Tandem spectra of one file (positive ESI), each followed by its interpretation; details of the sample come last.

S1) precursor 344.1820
102.055:18[C4H8NO2+] 116.071:9[C5H10NO2+] 120.066:100 128.071:9[C6H10NO2+] 129.066:10[C5H9N2O2+] 129.102:9[C6H13N2O+] 136.076:5[C8H10NO+] 169.134:10[C9H17N2O+] 185.092:6[C8H13N2O3+] 197.129:74[C10H17N2O2+] 198.132:5 211.108:16[C10H15N2O3+] 213.087:8[C9H13N2O4+] 215.139:6[C10H19N2O3+] 225.124:6[C11H17N2O3+] 247.129:11[C10H19N2O5+] 326.171:16[C15H24N3O5+] 344.183:8[C15H26N3O6+ precursor]
-> Likely formula C15H25N3O6 ([M+H]+, ion C15H26N3O6+). Confidence 0.97. It comes off at 1.6 min.

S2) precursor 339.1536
100.076:5[C5H10NO+] 102.055:3 110.071:3 116.071:3 120.081:8 129.102:4 130.050:4[C5H8NO3+] 146.081:8[C6H12NO3+] 146.097:24[C10H12N+] 166.086:3 180.077:14 192.102:100[C11H14NO2+] 193.097:3 193.106:6 275.139:6[C15H19N2O3+] 293.150:38[C15H21N2O4+] 294.154:4 339.154:8[C16H23N2O6+ precursor]
-> Likely formula C16H22N2O6 ([M+H]+, ion C16H23N2O6+). Confidence 0.99. It comes off at 1.6 min.
Ranked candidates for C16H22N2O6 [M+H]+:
- CC(NC(Cc1ccccc1)C(=O)O)C(=O)NC(C(=O)O)C(C)O (in silico), p=11%
- not listed, p=89%

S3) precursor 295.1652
102.055:1 120.081:54 121.084:3 129.102:1 130.050:5[C5H8NO3+] 131.049:2 136.076:2 149.060:2 161.107:5[C10H13N2+] 166.086:60[C9H12NO2+] 167.090:4 186.091:5[C12H12NO+] 231.113:7[C13H15N2O2+] 232.097:6[C13H14NO3+] 277.118:3 278.102:8 279.106:1 295.165:100[C15H23N2O4+ precursor]
-> Composition C15H23N2O4+; not identified further. Likely class: Carboxylic acids and derivatives. Possibly formed in the source. Confidence 0.96. It comes off at 1.6 min.

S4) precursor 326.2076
116.071:7[C5H10NO2+] 118.086:28[C5H12NO2+] 120.081:13 132.066:18[C5H10NO3+] 153.139:83[C9H17N2+] 166.086:25[C9H12NO2+] 167.090:7 181.097:49[C9H13N2O2+] 181.134:76[C10H17N2O+] 183.149:14[C10H19N2O+] 209.092:42[C10H13N2O3+] 209.129:100[C11H17N2O2+] 210.132:6 213.124:7[C10H17N2O3+] 229.155:52[C11H21N2O3+] 279.134:8 280.138:6 326.208:41[C16H28N3O4+ precursor]
-> Likely formula C16H27N3O4 ([M+H]+, ion C16H28N3O4+). Confidence 0.99. It comes off at 1.6 min.

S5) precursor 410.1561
102.055:16[C4H8NO2+] 110.071:5[C5H8N3+] 116.071:4[C5H10NO2+] 120.081:29 129.102:10[C6H13N2O+] 130.050:15[C5H8NO3+] 166.086:35[C9H12NO2+] 172.061:10[C7H10NO4+] 180.077:5[C8H10N3O2+] 182.045:19[C8H8NO4+] 199.072:20[C8H11N2O4+] 217.082:100[C8H13N2O5+] 218.086:5 228.051:11[C9H10NO6+] 231.113:4[C13H15N2O2+] 245.077:50[C9H13N2O6+] 277.119:9[C14H17N2O4+] 328.130:8[C17H18N3O4+]
-> Likely formula C18H23N3O8 ([M+H]+, ion C18H24N3O8+). Confidence 1.00. It comes off at 1.7 min.
Ranked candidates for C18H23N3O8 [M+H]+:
- Asp-Glu-Phe, NC(CC(=O)O)C(=O)NC(CCC(=O)O)C(=O)NC(Cc1ccccc1)C(=O)O, p=46%
- not listed, p=54%

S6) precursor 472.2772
110.071:19[C5H8N3+] 116.071:16[C5H10NO2+] 129.102:38[C6H13N2O+] 157.097:13[C7H13N2O2+] 167.082:45[C8H11N2O2+] 175.108:18[C7H15N2O3+] 185.092:77[C8H13N2O3+] 185.165:18[C10H21N2O+] 201.124:12[C9H17N2O3+] 211.108:15[C10H15N2O3+] 213.160:30[C11H21N2O2+] 229.155:18[C11H21N2O3+] 280.166:84[C14H22N3O3+] 298.176:100[C14H24N3O4+] 369.250:31[C18H33N4O4+] 397.245:28[C19H33N4O5+] 428.262:16[C20H36N4O6+•] 472.277:27[C21H38N5O7+ precursor]
-> Likely formula C21H37N5O7 ([M+H]+, ion C21H38N5O7+). Confidence 0.96. It comes off at 1.8 min.

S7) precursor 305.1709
100.076:31[C5H10NO+] 102.055:18[C4H8NO2+] 114.091:4[C6H12NO+] 128.071:2 132.102:3 142.050:2 146.081:100[C6H12NO3+] 147.084:3 160.097:16[C7H14NO3+] 188.071:5[C11H10NO2+] 205.097:5[C11H13N2O2+] 213.160:4 245.093:2 259.165:34[C12H23N2O4+] 260.169:3 265.116:5 287.160:4 305.171:15[C13H25N2O6+ precursor]
-> Likely formula C13H24N2O6 ([M+H]+, ion C13H25N2O6+). Likely class: Carboxylic acids and derivatives. Confidence 0.99. It comes off at 1.8 min.

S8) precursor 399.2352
112.087:1 120.066:3 132.102:2 208.108:1 209.092:3[C10H13N2O3+] 226.119:1 229.155:1 240.146:2 251.114:5[C11H15N4O3+] 268.141:9[C11H18N5O3+] 269.125:1 286.151:55[C11H20N5O4+] 287.155:3 339.203:1 340.187:1 365.182:1 382.209:1 399.235:100[C17H31N6O5+ precursor]
-> Likely formula C17H30N6O5 ([M+H]+, ion C17H31N6O5+). Confidence 0.97. It comes off at 1.8 min.

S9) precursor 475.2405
102.055:9[C4H8NO2+] 117.102:8[C5H13N2O+] 132.102:7[C6H14NO2+] 169.097:7[C8H13N2O2+] 215.103:43[C9H15N2O4+] 217.082:26[C8H13N2O5+] 243.134:26[C11H19N2O4+] 245.077:100[C9H13N2O6+] 298.140:7[C13H20N3O5+] 316.151:41[C13H22N3O6+] 326.135:9[C14H20N3O6+] 327.119:7[C14H19N2O7+] 344.145:42[C14H22N3O7+] 358.161:17[C15H24N3O7+] 362.156:7[C14H24N3O8+] 376.172:28[C15H26N3O8+] 411.224:7[C19H31N4O6+] 475.241:18[C20H35N4O9+ precursor]
-> Likely formula C20H34N4O9 ([M+H]+, ion C20H35N4O9+). Likely class: Polypeptides. Confidence 0.99. It comes off at 1.8 min.

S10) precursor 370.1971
102.055:9[C4H8NO2+] 110.071:10[C5H8N3+] 116.071:11[C5H10NO2+] 129.102:10[C6H13N2O+] 136.076:7[C8H10NO+] 144.102:20[C7H14NO2+] 156.077:6[C6H10N3O2+] 176.092:11[C7H14NO4+] 183.113:86[C9H15N2O2+] 209.129:16[C11H17N2O2+] 211.108:38[C10H15N2O3+] 239.103:100[C11H15N2O4+] 240.106:7 255.134:19[C12H19N2O4+] 273.145:59[C12H21N2O5+] 301.031:8 352.186:12[C17H26N3O5+] 370.197:79[C17H28N3O6+ precursor]
-> Likely formula C17H27N3O6 ([M+H]+, ion C17H28N3O6+). Confidence 0.84. It comes off at 1.8 min.

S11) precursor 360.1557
120.081:3 130.050:4 144.081:4 148.061:7[C5H10NO4+] 158.097:100[C11H12N+] 159.100:6 168.081:6[C12H10N+] 170.060:3 170.097:7[C12H12N+] 184.076:8[C12H10NO+] 185.056:16[C7H9N2O4+] 185.108:15[C12H13N2+] 186.113:12[C9H16NO3+] 196.076:8[C13H10NO+] 203.066:8[C7H11N2O5+] 317.114:4 343.129:19[C18H19N2O5+] 360.156:8[C18H22N3O5+ precursor]
-> Likely formula C18H21N3O5 ([M+H]+, ion C18H22N3O5+). Confidence 1.00. It comes off at 1.9 min.
Ranked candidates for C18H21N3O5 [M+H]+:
- CC1NC(C(=O)NC(CCC(=O)O)C(=O)O)Cc2c1[nH]c1ccccc21 (in silico), p=14%
- not listed, p=86%

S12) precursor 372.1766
102.055:30[C4H8NO2+] 110.071:2 116.071:2 120.081:2 126.055:2 129.066:4 129.102:3 130.050:31[C5H8NO3+] 136.076:2 141.066:5[C6H9N2O2+] 148.060:100[C5H10NO4+] 149.064:3 155.081:2 156.077:2 197.129:79[C10H17N2O2+] 198.132:5 225.123:12[C11H17N2O3+] 261.145:2
-> Likely formula C16H25N3O7 ([M+H]+, ion C16H26N3O7+). Confidence 0.90. It comes off at 1.9 min.
Ranked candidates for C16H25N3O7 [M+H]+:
- CC(C)CC(NC(=O)C1CCC(=O)N1)C(=O)NC(CCC(=O)O)C(=O)O (in silico), p=11%
- CCC(C)C(NC(=O)C1CCC(=O)N1)C(=O)NC(CCC(=O)O)C(=O)O (in silico), p=3%
- not listed, p=86%

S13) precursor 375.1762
116.071:82[C5H10NO2+] 120.081:11 129.102:21[C6H13N2O+] 130.050:11[C5H8NO3+] 132.102:16[C6H14NO2+] 142.123:39[C8H16NO+] 188.128:27[C9H18NO3+] 201.124:12[C9H17N2O3+] 201.139:11[C13H17N2+] 217.082:30[C8H13N2O5+] 232.118:71[C10H18NO5+] 233.129:15[C13H17N2O2+] 241.155:12[C12H21N2O3+] 245.077:21[C9H13N2O6+] 245.129:11[C14H17N2O2+] 283.166:38[C14H23N2O4+] 329.171:100[C15H25N2O6+] 375.177:24[C16H27N2O8+ precursor]
-> Likely formula C16H26N2O8 ([M+H]+, ion C16H27N2O8+). Confidence 0.94. It comes off at 1.9 min.

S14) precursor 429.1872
110.071:10 116.071:60[C5H10NO2+] 120.081:18 129.102:14[C6H13N2O+] 166.086:100[C9H12NO2+] 187.108:7[C8H15N2O3+] 201.123:17[C9H17N2O3+] 221.129:9[C12H17N2O2+] 225.124:17[C11H17N2O3+] 245.129:27[C14H17N2O2+] 249.124:16[C13H17N2O3+] 263.139:11[C14H19N2O3+] 267.134:91[C13H19N2O4+] 273.124:17 291.134:76[C15H19N2O4+] 309.145:65[C15H21N2O5+] 310.149:7 345.145:26[C18H21N2O5+]
-> Likely formula C19H28N2O9 ([M+H]+, ion C19H29N2O9+). Confidence 0.92. It comes off at 1.9 min.

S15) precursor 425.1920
110.071:10 112.076:54[C6H10NO+] 116.071:10[C5H10NO2+] 120.081:9 129.102:12[C6H13N2O+] 136.076:9[C8H10NO+] 166.087:11[C9H12NO2+] 213.124:14[C10H17N2O3+] 214.107:6[C10H16NO4+] 232.118:10[C10H18NO5+] 263.139:45[C14H19N2O3+] 305.150:100[C16H21N2O4+] 306.153:11 328.139:5[C15H22NO7+] 389.171:75[C20H25N2O6+] 390.174:11 407.182:6[C20H27N2O7+] 425.192:53[C20H29N2O8+ precursor]
-> Likely formula C20H28N2O8 ([M+H]+, ion C20H29N2O8+). Likely class: Carboxylic acids and derivatives. Confidence 0.98. It comes off at 1.9 min.

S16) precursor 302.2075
102.055:2 126.091:100[C7H12NO+] 127.095:4 130.065:69[C9H8N+] 131.069:5 143.118:14[C7H15N2O+] 144.066:46[C6H10NO3+] 144.102:5[C7H14NO2+] 157.134:4 158.097:5[C11H12N+] 158.118:3 170.060:3 189.124:7[C8H17N2O3+] 256.202:36[C13H26N3O2+] 257.186:3 284.103:6 284.197:4 302.208:36[C14H28N3O4+ precursor]
-> Likely formula C14H27N3O4 ([M+H]+, ion C14H28N3O4+). Confidence 0.92. It comes off at 2.0 min.

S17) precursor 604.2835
102.055:17[C4H8NO2+] 132.102:21[C6H14NO2+] 199.071:16[C8H11N2O4+] 215.103:39[C9H15N2O4+] 217.082:29[C8H13N2O5+] 243.134:100[C11H19N2O4+] 245.077:72[C9H13N2O6+] 261.145:25[C11H21N2O5+] 316.151:40[C13H22N3O6+] 326.135:17[C14H20N3O6+] 344.146:49[C14H22N3O7+] 356.109:16[C14H18N3O8+] 374.120:99[C14H20N3O9+] 427.183:16 473.188:37[C19H29N4O10+] 487.203:18[C20H31N4O10+] 505.214:21[C20H33N4O11+] 604.282:47[C25H42N5O12+ precursor]
-> Likely formula C25H41N5O12 ([M+H]+, ion C25H42N5O12+). Confidence 1.00. It comes off at 2.0 min.

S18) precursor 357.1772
110.071:8[C5H8N3+] 116.071:15[C5H10NO2+] 129.102:18[C6H13N2O+] 132.102:69[C6H14NO2+] 181.061:23[C8H9N2O3+] 183.113:16[C9H15N2O2+] 183.149:8[C10H19N2O+] 198.087:7[C8H12N3O3+] 198.124:6[C9H16N3O2+] 199.108:6[C9H15N2O3+] 209.056:35[C9H9N2O4+] 209.092:5[C10H13N2O3+] 226.082:38[C9H12N3O4+] 227.066:31[C9H11N2O5+] 227.103:9[C10H15N2O4+] 229.119:5[C10H17N2O4+] 294.145:100[C14H20N3O4+] 295.149:10
-> Likely formula C15H24N4O6 ([M+H]+, ion C15H25N4O6+). Confidence 0.96. It comes off at 2.0 min.

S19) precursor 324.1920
110.071:1 112.051:2 112.076:2 116.071:1 120.081:2 128.071:11[C6H10NO2+] 129.102:1 130.086:6[C6H12NO2+] 140.071:1 153.139:69[C9H17N2+] 154.142:3 181.134:69[C10H17N2O+] 182.137:3 209.129:100[C11H17N2O2+] 210.132:5 227.139:9[C11H19N2O3+] 281.147:1 324.192:10[C16H26N3O4+ precursor]
-> Likely formula C16H25N3O4 ([M+H]+, ion C16H26N3O4+). Confidence 0.98. It comes off at 2.0 min.

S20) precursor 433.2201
112.087:2 116.071:1 120.081:3 129.102:1 166.086:6[C9H12NO2+] 208.108:1 209.092:5[C10H13N2O3+] 226.119:1 240.146:3[C10H18N5O2+] 251.114:6[C11H15N4O3+] 263.139:1 268.141:13[C11H18N5O3+] 269.125:1 286.151:59[C11H20N5O4+] 287.155:4 399.167:1 416.193:1 433.220:100[C20H29N6O5+ precursor]
-> Likely formula C20H28N6O5 ([M+H]+, ion C20H29N6O5+). Confidence 0.95. It comes off at 2.0 min.
Ranked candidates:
- N=C(N)NCCCC(NC(=O)C1CCC(=O)N1)C(=O)NC(Cc1ccccc1)C(=O)O as [M+H]+ (in silico), p=14%
- Glu-Arg-Phe, NC(N)=NCCCC(NC(=O)C(N)CCC(=O)O)C(=O)NC(Cc1ccccc1)C(=O)O as [M+H-H2O]+, p=4%
- not listed, p=82%

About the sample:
Organism or sample type: Rhodococcus sp. OK269
Mass spectrometer: Q Exactive
This injection: material: culture supernatant; extract: methanol-water (1:1); medium: R2A; strain: Rhodococcus sp. OK269; method: C18 reverse phase, positive mode, Q Exactive
Project: Populus trees 153 microbial isolates
Repository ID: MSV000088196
